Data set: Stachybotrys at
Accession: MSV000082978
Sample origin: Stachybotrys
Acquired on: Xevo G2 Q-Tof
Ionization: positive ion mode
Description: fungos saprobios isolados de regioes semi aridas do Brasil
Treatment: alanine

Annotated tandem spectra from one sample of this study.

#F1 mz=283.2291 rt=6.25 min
93.070 = 999 = C7H9+; 189.164 = 956 = C14H21+ loss of C3H10O3; 105.070 = 860 = C8H9+; 107.085 = 810 = C8H11+; 91.054 = 800 = C7H7+;
133.101 = 765 = C10H13+; 95.086 = 639 = C7H11+; 81.070 = 606 = C6H9+; 241.158 = 596; 119.086 = 564 = C9H11+;
135.116 = 537 = C10H15+; 67.054 = 534 = C5H7+; 147.116 = 448 = C11H15+; 121.101 = 421 = C9H13+; 149.133 = 407 = C11H17+;
99.080 = 394 = C6H11O+; 161.132 = 345; 190.166 = 323; 123.118 = 309 = C9H15+; 109.102 = 295 = C8H13+;
79.054 = 275 = C6H7+; 105.045 = 246; 131.086 = 242 = C10H11+; 85.064 = 226 = C5H9O+; 178.051 = 169;
185.096 = 166; 97.064 = 164 = C6H9O+; 229.193 = 163 = C17H25+ loss of 3 H2O; 55.055 = 162 = C4H7+; 117.069 = 161 = C9H9+;
151.109 = 142; 145.100 = 138 = C11H13+; 159.116 = 136; 95.047 = 128; 148.121 = 125;
83.086 = 121 = C6H11+
Assignment: Ion formula C17H31O3+; adduct and structure open. (p = 0.99)

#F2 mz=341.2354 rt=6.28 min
189.164 = 999 = C14H21+; 107.085 = 562 = C8H11+; 91.054 = 514 = C7H7+; 95.085 = 477 = C7H11+; 105.070 = 437 = C8H9+;
133.101 = 412 = C10H13+; 117.055 = 390; 93.070 = 386 = C7H9+; 109.101 = 356 = C8H13+; 79.054 = 324 = C6H7+;
119.085 = 303 = C9H11+; 81.070 = 301 = C6H9+; 123.117 = 268 = C9H15+; 147.117 = 249 = C11H15+; 131.085 = 248 = C10H11+;
67.054 = 245 = C5H7+; 121.102 = 216 = C9H13+; 145.101 = 192 = C11H13+; 190.167 = 186; 117.069 = 178 = C9H9+;
213.164 = 170 = C16H21+; 135.116 = 161 = C10H15+; 177.089 = 143; 105.044 = 142; 99.080 = 136;
305.214 = 134; 111.081 = 116 = C7H11O+; 287.201 = 111 = C19H27O2+ loss of 3 H2O; 227.181 = 109; 149.133 = 106 = C11H17+;
75.044 = 101 = C3H7O2+; 125.096 = 97; 165.090 = 94 = C10H13O2+; 125.060 = 94 = C7H9O2+; 161.132 = 92;
71.048 = 92 = C4H7O+
Assignment: Level 3: related to the [M+H]+ ion of Oxandrolone, CC12COC(=O)CC1CCC1C2CCC2(C)C1CCC2(C)O, with +H2O2 (+34.0055 Da). 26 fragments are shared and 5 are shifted. That gives C19H32O5 ([M+H]+). The link is tentative.

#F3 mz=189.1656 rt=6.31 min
133.100 = 999 = C10H13+ loss of C4H8; 91.054 = 840 = C7H7+ loss of C7H14; 189.163 = 801 = C14H21+ (precursor); 107.085 = 475 = C8H11+ loss of C6H10; 147.117 = 430 = C11H15+ loss of C3H6;
105.069 = 425 = C8H9+ loss of C6H12; 95.085 = 408 = C7H11+ loss of C7H10; 79.054 = 333 = C6H7+; 161.133 = 265 = C12H17+ loss of C2H4; 69.069 = 251 = C5H9+;
119.086 = 232 = C9H11+ loss of C5H10; 93.070 = 220 = C7H9+ loss of C7H12; 105.043 = 205; 90.946 = 200; 121.100 = 200 = C9H13+ loss of C5H8;
131.088 = 188; 115.055 = 169; 128.060 = 152; 103.053 = 147 = C8H7+ loss of C6H14; 95.048 = 138;
109.101 = 125 = C8H13+ loss of C6H8; 117.068 = 113; 67.053 = 106; 81.070 = 106 = C6H9+; 92.059 = 106;
145.104 = 104; 78.046 = 92; 111.082 = 92; 108.092 = 89; 135.117 = 84 = C10H15+ loss of C4H6;
109.066 = 82; 151.991 = 82; 164.049 = 82; 77.038 = 80 = C6H5+; 107.927 = 80;
131.046 = 80
Assignment: Ion formula C14H21+; adduct and structure open. (p = 1.00)

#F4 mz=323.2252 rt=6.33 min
189.164 = 999 = C14H21+; 105.070 = 993 = C8H9+; 91.054 = 990 = C7H7+; 119.086 = 738 = C9H11+; 131.087 = 606;
109.102 = 550 = C8H13+; 147.117 = 506 = C11H15+; 107.085 = 484 = C8H11+; 175.113 = 481; 133.100 = 478 = C10H13+;
93.070 = 462 = C7H9+; 143.072 = 424; 117.071 = 408; 171.114 = 368; 67.054 = 352 = C5H7+;
145.101 = 336 = C11H13+; 157.099 = 333; 105.044 = 327; 225.162 = 327 = C17H21+ loss of C2H10O4; 173.134 = 314;
129.070 = 311 = C10H9+; 185.131 = 305; 161.097 = 302 = C11H13O+; 81.069 = 299 = C6H9+; 227.180 = 295 = C17H23+ loss of C2H8O4;
79.053 = 292 = C6H7+; 197.095 = 273; 128.060 = 248; 141.070 = 245 = C11H9+; 199.110 = 236;
305.211 = 236 = C19H29O3+ loss of H2O; 115.055 = 229 = C9H7+; 255.175 = 226 = C18H23O+ loss of CH8O3; 307.188 = 217 = C18H27O4+ loss of CH4; 213.165 = 214 = C16H21+;
103.053 = 210 = C8H7+
Assignment: Ion formula C19H31O4+; adduct and structure open. (p = 0.99)

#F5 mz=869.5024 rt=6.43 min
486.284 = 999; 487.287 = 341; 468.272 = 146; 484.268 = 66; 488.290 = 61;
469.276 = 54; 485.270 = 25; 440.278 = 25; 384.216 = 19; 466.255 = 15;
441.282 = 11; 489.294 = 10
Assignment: No confident match or formula.

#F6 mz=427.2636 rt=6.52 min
427.259 = 999 = C25H35N2O4+ (precursor); 177.066 = 371 = C9H9N2O2+; 178.073 = 359 = C9H10N2O2+•; 178.050 = 168 = C9H8NO3+; 384.216 = 135 = C23H30NO4+ loss of C2H5N;
385.219 = 73; 367.236 = 61 = C23H31N2O2+ loss of C2H4O2; 179.076 = 45; 179.057 = 39 = C9H9NO3+•; 163.050 = 28 = C8H7N2O2+;
386.229 = 28; 149.071 = 26 = C8H9N2O+; 132.045 = 20 = C8H6NO+; 150.055 = 16 = C8H8NO2+; 135.055 = 16 = C7H7N2O+;
121.075 = 11; 368.234 = 11; 150.078 = 9; 122.085 = 8; 387.235 = 7;
189.164 = 7; 160.040 = 6; 95.062 = 6; 161.069 = 6; 161.024 = 6;
119.086 = 6; 222.075 = 5; 151.063 = 5
Assignment: Ion C25H35N2O4+, likely [M+H]+ of C25H34N2O4; structure open. (p = 0.98).
Possible structures for C25H34N2O4 [M+H]+ (probability): CC(=O)OC1CCC23Oc4c(c(O)cc5c4CNC5=N)CC2(C)C(C)CCC3C1(C)C: 18%; not listed: 82%

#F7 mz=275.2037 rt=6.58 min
131.085 = 999 = C10H11+; 229.194 = 958 = C17H25+ loss of CH2O2; 91.054 = 867 = C7H7+; 119.085 = 853 = C9H11+; 105.070 = 742 = C8H9+;
115.055 = 736 = C9H7+; 117.070 = 730 = C9H9+; 257.190 = 703 = C18H25O+ loss of H2O; 107.085 = 520 = C8H11+; 79.054 = 512 = C6H7+;
67.054 = 483 = C5H7+; 145.102 = 450 = C11H13+; 105.045 = 436; 121.100 = 411 = C9H13+; 173.134 = 409;
275.200 = 403 = C18H27O2+ (precursor); 215.179 = 399 = C16H23+ loss of C2H4O2; 191.106 = 384 = C12H15O2+ loss of C6H12; 81.069 = 323 = C6H9+; 95.085 = 321 = C7H11+;
133.102 = 319 = C10H13+; 135.116 = 290 = C10H15+; 159.115 = 288; 109.100 = 286 = C8H13+; 258.194 = 271;
173.094 = 257; 116.062 = 236 = C9H8+•; 187.149 = 222; 147.116 = 210 = C11H15+; 165.091 = 204 = C10H13O2+;
159.079 = 195 = C11H11O+; 169.101 = 195; 133.064 = 191 = C9H9O+; 93.071 = 189 = C7H9+; 131.047 = 185;
205.121 = 185 = C13H17O2+ loss of C5H10
Assignment: Ion formula C18H27O2+; adduct and structure open. (p = 1.00)

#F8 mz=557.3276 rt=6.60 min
398.232 = 999 = C24H32NO4+; 557.322 = 705 = C31H45N2O7+ (precursor); 454.295 = 369 = C28H40NO4+; 426.226 = 355 = C25H32NO5+; 399.235 = 222;
482.288 = 167 = C29H40NO5+ loss of C2H5NO2; 412.248 = 157 = C25H34NO4+; 427.229 = 123; 455.297 = 88; 440.242 = 88 = C26H34NO5+;
400.239 = 53; 413.252 = 51; 190.050 = 28; 483.295 = 27; 192.064 = 24;
456.303 = 23; 305.171 = 22; 189.162 = 20; 539.309 = 19; 555.270 = 19;
468.274 = 18; 441.241 = 18; 428.235 = 16; 428.265 = 16; 204.062 = 16;
246.114 = 16; 440.274 = 15; 207.172 = 14; 555.307 = 13; 408.216 = 13;
494.134 = 12; 492.120 = 12; 163.040 = 11; 515.134 = 10; 384.222 = 10
Assignment: Ion C31H45N2O7+, likely [M+H]+ of C31H44N2O7; structure open. Class: Carboxylic acids and derivatives. (p = 0.98)

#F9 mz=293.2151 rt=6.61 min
105.069 = 999 = C8H9+; 91.054 = 851 = C7H7+; 95.084 = 795 = C7H11+; 93.070 = 708 = C7H9+; 117.069 = 509 = C9H9+;
275.202 = 450 = C18H27O2+ loss of H2O; 131.086 = 422; 135.118 = 389; 146.102 = 380; 81.069 = 364 = C6H9+;
133.101 = 364 = C10H13+; 161.094 = 347; 119.086 = 333 = C9H11+; 229.194 = 327 = C17H25+ loss of CH2O2 + H2O; 173.132 = 313 = C13H17+;
143.072 = 311; 151.037 = 294; 123.116 = 255 = C9H15+; 107.085 = 252 = C8H11+; 129.070 = 241 = C10H9+;
215.142 = 238 = C15H19O+ loss of C3H10O2; 95.049 = 235 = C6H7O+; 121.064 = 232 = C8H9O+; 109.103 = 224; 147.116 = 224 = C11H15+;
107.048 = 215; 77.038 = 210 = C6H5+; 122.097 = 193; 217.156 = 193; 111.080 = 187 = C7H11O+;
159.117 = 187 = C12H15+; 149.093 = 185; 145.064 = 182 = C10H9O+; 123.044 = 179 = C7H7O2+; 128.062 = 179 = C10H8+•;
215.994 = 176
Assignment: Ion formula C18H29O3+; adduct and structure open. (p = 0.99)

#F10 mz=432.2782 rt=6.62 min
414.262 = 999 = C25H36NO4+ loss of H2O; 222.076 = 522 = C11H12NO4+; 415.266 = 266; 204.066 = 203 = C11H10NO3+; 192.064 = 101 = C10H10NO3+;
278.140 = 89 = C15H20NO4+; 176.071 = 81 = C10H10NO2+; 191.059 = 72; 216.065 = 68 = C12H10NO3+; 178.050 = 68 = C9H8NO3+;
205.071 = 67; 230.080 = 57 = C13H12NO3+; 189.090 = 52 = C12H13O2+; 203.069 = 39; 290.142 = 39;
248.090 = 37; 416.268 = 37; 223.079 = 36; 95.085 = 35; 234.078 = 33;
430.262 = 32; 161.059 = 31; 260.128 = 31; 81.069 = 27; 163.040 = 27;
242.115 = 26; 249.098 = 26; 206.080 = 24; 346.200 = 23; 107.084 = 21;
135.045 = 21; 162.032 = 21; 150.055 = 19; 189.051 = 18; 151.038 = 18;
175.077 = 17
Assignment: Ion C25H38NO5+, likely [M+H]+ of C25H37NO5; structure open. (p = 0.96)

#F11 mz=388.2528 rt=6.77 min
178.050 = 999 = C9H8NO3+; 234.112 = 168 = C13H16NO3+; 370.237 = 117 = C23H32NO3+ loss of H2O; 179.054 = 108; 150.055 = 89 = C8H8NO2+;
190.050 = 75 = C10H8NO3+; 204.065 = 64 = C11H10NO3+; 161.060 = 50 = C10H9O2+; 122.024 = 49 = C6H4NO2+; 302.175 = 44 = C18H24NO3+ loss of C5H10O;
232.096 = 40 = C13H14NO3+; 218.081 = 39; 246.112 = 39; 137.132 = 39; 189.091 = 37;
147.044 = 33; 192.065 = 28; 371.240 = 28; 95.085 = 25; 160.039 = 23;
69.070 = 19; 81.070 = 19; 235.116 = 19; 203.070 = 16; 123.117 = 16;
135.044 = 15; 248.128 = 15; 288.160 = 15; 132.044 = 14; 151.061 = 13;
122.060 = 13; 274.143 = 13; 386.231 = 12; 109.101 = 12; 314.175 = 11;
206.081 = 10
Assignment: Ion C23H34NO4+, likely [M+H]+ of C23H33NO4; structure open. (p = 0.97)

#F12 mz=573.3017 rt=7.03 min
573.294 = 999 = C34H41N2O6+ (precursor); 527.289 = 380 = C33H39N2O4+ loss of CH2O2; 130.065 = 330 = C9H8N+; 528.292 = 218; 412.247 = 188 = C25H34NO4+;
440.243 = 108 = C26H34NO5+; 188.071 = 97 = C11H10NO2+; 413.253 = 79; 319.109 = 76 = C19H15N2O3+; 398.232 = 73 = C24H32NO4+;
571.334 = 69; 386.232 = 63 = C23H32NO4+; 146.060 = 45 = C9H8NO+; 441.247 = 45; 387.233 = 44 = C27H31O2+;
320.113 = 36; 399.233 = 32; 529.295 = 32; 170.060 = 30 = C11H8NO+; 317.092 = 28 = C19H13N2O3+;
144.080 = 28 = C10H10N+; 414.255 = 25; 131.069 = 24; 178.049 = 22 = C9H8NO3+; 176.033 = 20 = C9H6NO3+;
571.276 = 20; 189.163 = 19 = C14H21+; 121.100 = 17 = C9H13+; 258.115 = 16; 509.278 = 14;
410.236 = 13; 442.231 = 13; 384.212 = 13; 230.076 = 12; 207.172 = 12;
352.089 = 12
Assignment: Ion C34H41N2O6+, likely [M+H]+ of C34H40N2O6; structure open. Class: Isoindoles and derivatives. (p = 0.96).
Possible structures for C34H40N2O6 [M+H]+ (probability): CC(C)=CCCC(C)=CCCC1(C)Oc2c(c(O)cc3c2CN(C(Cc2c[nH]c4ccccc24)C(=O)O)C3=O)CC1O: 43%; not listed: 57%

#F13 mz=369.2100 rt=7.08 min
179.034 = 999 = C9H7O4+; 178.049 = 698; 245.081 = 635 = C14H13O4+; 219.064 = 371 = C12H11O4+; 216.065 = 344;
109.100 = 302 = C8H13+; 95.085 = 282 = C7H11+; 259.096 = 281 = C15H15O4+; 163.039 = 271 = C9H7O3+; 205.048 = 227 = C11H9O4+;
151.039 = 208 = C8H7O3+; 137.131 = 207; 199.076 = 183 = C13H11O2+; 81.070 = 171 = C6H9+; 227.071 = 165 = C14H11O3+;
135.116 = 161 = C10H15+; 218.081 = 159; 244.097 = 155; 121.101 = 153 = C9H13+; 273.115 = 128;
191.176 = 115; 107.086 = 110 = C8H11+; 233.081 = 110 = C13H13O4+; 133.101 = 107 = C10H13+; 217.068 = 105;
246.084 = 104; 166.052 = 103; 128.063 = 102 = C10H8+•; 217.050 = 99 = C12H9O4+; 149.023 = 96 = C8H5O3+;
147.044 = 94 = C9H7O2+; 131.087 = 94; 232.096 = 89; 180.037 = 87; 187.039 = 87 = C11H7O3+;
201.056 = 87
Assignment: Ion formula C23H29O4+; adduct and structure open. (p = 0.94)

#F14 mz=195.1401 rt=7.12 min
135.117 = 999 = C10H15+ loss of C2H4O2; 95.086 = 955 = C7H11+; 123.080 = 917 = C8H11O+ loss of C4H8O; 119.085 = 741 = C9H11+ loss of C3H8O2; 153.127 = 478 = C10H17O+ loss of C2H2O;
107.086 = 409 = C8H11+ loss of C4H8O2; 91.054 = 358 = C7H7+; 121.101 = 351 = C9H13+ loss of C3H6O2; 125.060 = 306 = C7H9O2+ loss of C5H10; 159.117 = 288 = C12H15+ loss of 2 H2O;
105.070 = 281 = C8H9+ loss of C4H10O2; 67.054 = 250 = C5H7+; 129.069 = 249 = C10H9+ loss of C2H10O2; 177.128 = 221 = C12H17O+ loss of H2O; 109.064 = 219 = C7H9O+ loss of C5H10O;
105.044 = 214; 144.094 = 211 = C11H12+•; 149.133 = 205 = C11H17+ loss of CH2O2; 99.044 = 198 = C5H7O2+ loss of C7H12; 128.062 = 182;
120.092 = 165; 137.096 = 163 = C9H13O+ loss of C3H6O; 93.071 = 156; 136.121 = 155; 111.080 = 150 = C7H11O+ loss of C5H8O;
79.054 = 148 = C6H7+; 109.100 = 147 = C8H13+ loss of C4H6O2; 117.070 = 144 = C9H9+ loss of C3H10O2; 133.101 = 130 = C10H13+ loss of C2H6O2; 151.112 = 129 = C10H15O+ loss of C2H4O;
69.069 = 125 = C5H9+; 95.048 = 116 = C6H7O+; 121.064 = 115 = C8H9O+ loss of C4H10O; 139.076 = 104; 107.050 = 103 = C7H7O+ loss of C5H12O;
103.054 = 101 = C8H7+ loss of C4H12O2
Assignment: Ion formula C12H19O2+; adduct and structure open. (p = 1.00)

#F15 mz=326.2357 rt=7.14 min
97.101 = 999 = C7H13+; 207.174 = 521 = C14H23O+; 109.101 = 343 = C8H13+; 308.222 = 192 = C18H30NO3+ loss of H2O; 137.096 = 165 = C9H13O+;
55.054 = 152 = C4H7+; 224.201 = 117 = C14H26NO+; 98.104 = 92; 189.164 = 89 = C14H21+; 123.117 = 77 = C9H15+;
179.179 = 73 = C13H23+; 208.177 = 69; 111.081 = 61 = C7H11O+; 309.227 = 57; 135.116 = 57 = C10H15+;
69.070 = 56 = C5H9+; 57.070 = 53 = C4H9+; 85.029 = 53 = C4H5O2+; 95.085 = 53 = C7H11+; 109.064 = 47 = C7H9O+;
123.080 = 46 = C8H11O+; 81.071 = 46 = C6H9+; 151.110 = 43; 133.103 = 40; 149.132 = 31;
67.054 = 29; 121.102 = 29; 147.116 = 26; 107.085 = 24; 91.054 = 23;
225.206 = 23; 326.233 = 21 = C18H32NO4+ (precursor); 112.076 = 21; 150.091 = 19; 138.101 = 18;
110.104 = 17
Assignment: Ion formula C18H32NO4+; adduct and structure open. (p = 1.00)

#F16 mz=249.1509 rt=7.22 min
119.086 = 999 = C9H11+; 115.039 = 533 = C5H7O3+; 91.054 = 324 = C7H7+; 87.044 = 301 = C4H7O2+; 105.070 = 249 = C8H9+;
107.085 = 233 = C8H11+; 133.102 = 203; 93.071 = 168; 135.116 = 166 = C10H15+; 161.096 = 166 = C11H13O+ loss of C4H8O2;
157.098 = 162; 95.048 = 141 = C6H7O+; 143.086 = 133 = C11H11+; 81.070 = 128 = C6H9+; 231.136 = 126 = C15H19O2+ loss of H2O;
115.054 = 121 = C9H7+; 142.077 = 113 = C11H10+•; 125.060 = 112 = C7H9O2+; 155.084 = 112 = C12H11+ loss of C3H10O3; 215.143 = 98;
97.065 = 93 = C6H9O+; 120.090 = 92; 79.052 = 87; 128.061 = 83; 117.068 = 79;
121.099 = 77; 185.131 = 77; 158.102 = 76; 105.045 = 70; 69.033 = 68 = C4H5O+;
109.066 = 66; 159.117 = 65 = C12H15+ loss of C3H6O3; 99.043 = 59 = C5H7O2+; 233.150 = 58; 133.051 = 56;
203.144 = 55 = C14H19O+ loss of CH2O2
Assignment: Ion formula C15H21O3+; adduct and structure open. (p = 1.00)

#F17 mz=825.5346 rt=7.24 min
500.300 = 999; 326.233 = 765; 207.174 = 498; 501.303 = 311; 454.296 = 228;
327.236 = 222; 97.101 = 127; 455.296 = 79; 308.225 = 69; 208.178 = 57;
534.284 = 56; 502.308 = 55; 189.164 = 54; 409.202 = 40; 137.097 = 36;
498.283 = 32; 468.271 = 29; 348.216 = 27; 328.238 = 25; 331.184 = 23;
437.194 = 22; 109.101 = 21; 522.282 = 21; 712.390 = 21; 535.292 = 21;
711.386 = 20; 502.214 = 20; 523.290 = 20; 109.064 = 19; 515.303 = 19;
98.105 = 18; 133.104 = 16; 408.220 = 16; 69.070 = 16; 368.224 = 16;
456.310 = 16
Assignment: Not annotated.

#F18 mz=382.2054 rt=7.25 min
382.201 = 999 = C23H28NO4+ (precursor); 178.050 = 872 = C9H8NO3+; 216.065 = 422 = C12H10NO3+; 244.097 = 328 = C14H14NO3+; 107.085 = 305 = C8H11+;
230.082 = 298 = C13H12NO3+; 218.080 = 280 = C12H12NO3+; 150.054 = 219 = C8H8NO2+; 179.057 = 216; 202.048 = 215 = C11H8NO3+;
95.085 = 181 = C7H11+; 366.209 = 181; 91.056 = 169; 192.067 = 160; 217.073 = 157 = C12H11NO3+•;
79.053 = 142 = C6H7+; 175.150 = 138; 310.146 = 138; 256.095 = 130 = C15H14NO3+; 364.194 = 127;
147.117 = 123 = C11H15+; 122.024 = 119 = C6H4NO2+; 67.053 = 113 = C5H7+; 274.101 = 113; 163.038 = 108 = C9H7O3+;
166.049 = 108 = C8H8NO3+; 284.129 = 102 = C17H18NO3+ loss of C6H10O; 166.979 = 99; 176.036 = 99; 189.161 = 99;
123.084 = 96; 219.084 = 96; 81.070 = 95 = C6H9+; 232.097 = 93 = C13H14NO3+; 131.085 = 90 = C10H11+;
150.017 = 90
Assignment: Ion formula probably C23H28NO4+. (p = 0.88)
